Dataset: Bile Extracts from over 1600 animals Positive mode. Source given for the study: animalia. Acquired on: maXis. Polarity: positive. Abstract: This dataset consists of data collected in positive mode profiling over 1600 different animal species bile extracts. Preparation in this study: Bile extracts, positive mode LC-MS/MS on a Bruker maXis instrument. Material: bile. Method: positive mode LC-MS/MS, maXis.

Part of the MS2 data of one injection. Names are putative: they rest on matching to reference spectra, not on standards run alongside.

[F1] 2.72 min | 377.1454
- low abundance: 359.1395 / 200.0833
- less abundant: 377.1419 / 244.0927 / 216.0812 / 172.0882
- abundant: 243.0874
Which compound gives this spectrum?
C17H20N4O6, seen as [M+H]+; assigned to Riboflavin, Cc1cc2nc3c(=O)[nH]c(=O)nc-3n(CC(O)C(O)C(O)CO)c2cc1C. Confidence 0.93.
Possible structures for C17H20N4O6 [M+H]+ (probability): Riboflavin, Cc1cc2nc3c(=O)[nH]c(=O)nc-3n(CC(O)C(O)C(O)CO)c2cc1C (0.93); something else (0.07)

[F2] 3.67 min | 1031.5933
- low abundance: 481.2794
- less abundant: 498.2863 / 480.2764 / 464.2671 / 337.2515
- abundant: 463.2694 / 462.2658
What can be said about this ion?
Composition C52H91N2O14S2+; not identified further. Confidence 1.00.
Possible structures for C26H45NO7S [2M+H]+ (probability): Taurocholic acid, CC(CCC(=O)NCCS(=O)(=O)O)C1CCC2C3C(O)CC4CC(O)CCC4(C)C3CC(O)C12C (0.30); CC1CC(O)CC2CC(O)C3C(CC(O)C4(C)C(C(C)CCC(=O)NCCS(=O)(=O)O)CCC34)C12 (0.03); something else (0.67)

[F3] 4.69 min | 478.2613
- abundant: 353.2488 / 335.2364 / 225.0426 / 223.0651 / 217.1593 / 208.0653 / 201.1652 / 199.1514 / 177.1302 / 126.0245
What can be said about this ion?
Composition C26H40NO5S+; not identified further. Confidence 0.97.

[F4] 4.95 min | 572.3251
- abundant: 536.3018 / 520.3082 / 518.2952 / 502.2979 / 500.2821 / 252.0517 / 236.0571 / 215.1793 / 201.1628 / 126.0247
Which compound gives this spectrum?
Composition C29H50NO8S+; not identified further. Class: Steroids and steroid derivatives. Confidence 0.97.

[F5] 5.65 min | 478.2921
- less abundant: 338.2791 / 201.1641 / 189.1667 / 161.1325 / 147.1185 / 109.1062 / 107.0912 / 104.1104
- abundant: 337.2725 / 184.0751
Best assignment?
Composition C23H45NO7P+; not identified further. Confidence 0.96.

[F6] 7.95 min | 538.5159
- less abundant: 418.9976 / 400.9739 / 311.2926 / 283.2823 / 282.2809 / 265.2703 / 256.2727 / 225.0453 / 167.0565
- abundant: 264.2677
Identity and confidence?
[M+H]+ of Cer 18:1;O2/16:0, C34H67NO3 (rule-based lipid annotation).

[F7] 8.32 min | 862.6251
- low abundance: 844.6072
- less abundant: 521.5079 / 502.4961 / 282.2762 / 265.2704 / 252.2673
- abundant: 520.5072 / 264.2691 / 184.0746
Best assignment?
C46H87NO13, seen as [M+H]+: Hex2Cer 18:1;O2/16:0.

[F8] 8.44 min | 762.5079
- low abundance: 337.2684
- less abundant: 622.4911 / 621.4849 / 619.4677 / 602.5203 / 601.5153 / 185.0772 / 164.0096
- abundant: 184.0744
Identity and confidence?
Composition C43H73NO8P+; not identified further. Confidence 0.94.

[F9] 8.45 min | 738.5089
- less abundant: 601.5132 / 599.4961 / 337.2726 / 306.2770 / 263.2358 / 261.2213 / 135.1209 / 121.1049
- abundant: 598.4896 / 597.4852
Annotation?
Fragments are those of a phosphatidylethanolamine. Mass fits PE 36:5, C41H72NO8P, as [M+H]+. Only the total of carbons and double bonds is known.

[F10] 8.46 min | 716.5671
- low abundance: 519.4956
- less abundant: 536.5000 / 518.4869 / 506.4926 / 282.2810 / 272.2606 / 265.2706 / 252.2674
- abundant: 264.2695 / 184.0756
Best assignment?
Ion C40H78NO9+, likely [M+H]+ of C40H77NO9; structure open. Class: Sphingolipids. Confidence 0.98.

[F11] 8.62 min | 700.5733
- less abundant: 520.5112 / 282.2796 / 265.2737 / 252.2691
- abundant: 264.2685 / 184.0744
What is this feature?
HexCer 18:1;O2/16:0, C40H77NO8, [M+H]+; hexosylceramide by its class-specific fragments. Double-bond positions are not determined.

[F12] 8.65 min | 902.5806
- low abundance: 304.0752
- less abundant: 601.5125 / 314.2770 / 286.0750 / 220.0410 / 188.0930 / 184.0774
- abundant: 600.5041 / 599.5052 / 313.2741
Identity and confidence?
Ion C47H85NO13P+, likely [M+H]+ of C47H84NO13P; structure open. Confidence 0.93.
Possible structures for C47H84NO13P [M+H]+ (probability): CCCCCC=CCC=CCCCCCCCC(=O)OCC(COP(=O)(O)OCCNCC1(O)OCC(O)C(O)C1O)OC(=O)CCCCCCCC=CCC=CCCCCC (in silico) (0.22); something else (0.78)

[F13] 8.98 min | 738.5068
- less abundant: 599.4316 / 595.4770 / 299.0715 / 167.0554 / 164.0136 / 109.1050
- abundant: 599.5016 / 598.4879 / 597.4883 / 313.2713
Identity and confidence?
Lipid: PE 36:5 (C41H72NO8P, [M+H]+).

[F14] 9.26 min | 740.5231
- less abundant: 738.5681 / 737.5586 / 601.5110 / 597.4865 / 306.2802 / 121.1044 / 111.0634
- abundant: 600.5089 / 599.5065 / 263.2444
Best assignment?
Composition C41H75NO8P+; not identified further. Confidence 0.99.

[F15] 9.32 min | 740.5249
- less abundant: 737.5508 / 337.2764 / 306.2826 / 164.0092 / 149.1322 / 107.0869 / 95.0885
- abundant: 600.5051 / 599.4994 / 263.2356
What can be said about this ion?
Fragments are those of a phosphatidylethanolamine. Mass fits PE 36:4, C41H74NO8P, as [M+H]+. Sum composition; the individual chains are not resolved.

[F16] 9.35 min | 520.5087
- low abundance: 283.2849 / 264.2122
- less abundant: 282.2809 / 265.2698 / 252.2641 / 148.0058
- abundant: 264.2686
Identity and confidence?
Fragments are those of a ceramide. Mass fits Cer 18:1;O2/16:0, C34H67NO3, as [M+H-H2O]+.

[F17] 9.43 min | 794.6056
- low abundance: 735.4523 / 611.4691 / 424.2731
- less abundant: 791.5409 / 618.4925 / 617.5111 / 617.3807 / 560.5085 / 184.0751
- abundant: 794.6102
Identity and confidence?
Level 3: PC O-38:5 | C46H84NO7P | [M+H]+. Sum composition; the individual chains are not resolved.

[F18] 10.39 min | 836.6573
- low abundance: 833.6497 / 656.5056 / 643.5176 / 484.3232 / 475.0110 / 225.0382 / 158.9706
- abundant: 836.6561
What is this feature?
Lipid HexCer 41:1;O3 (C47H91NO9, [M+Na]+); chains and positions are not fixed. This ion alone may not settle the call. Confidence 0.91.

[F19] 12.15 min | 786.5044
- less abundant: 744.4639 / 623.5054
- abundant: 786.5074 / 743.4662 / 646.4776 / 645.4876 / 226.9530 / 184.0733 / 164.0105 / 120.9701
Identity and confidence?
Composition C43H74NNaO8P+; not identified further. Class: Glycerophospholipids. Confidence 0.98.

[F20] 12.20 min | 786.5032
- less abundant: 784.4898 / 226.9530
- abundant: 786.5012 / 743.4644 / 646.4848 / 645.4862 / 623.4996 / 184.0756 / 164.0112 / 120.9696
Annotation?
Composition C43H74NNaO8P+; not identified further. Confidence 0.98.

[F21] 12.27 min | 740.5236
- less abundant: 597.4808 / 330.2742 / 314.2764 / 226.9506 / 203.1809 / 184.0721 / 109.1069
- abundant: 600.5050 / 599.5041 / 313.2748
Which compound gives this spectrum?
Composition C41H75NO8P+; not identified further. Class: Glycerophospholipids. Confidence 1.00.
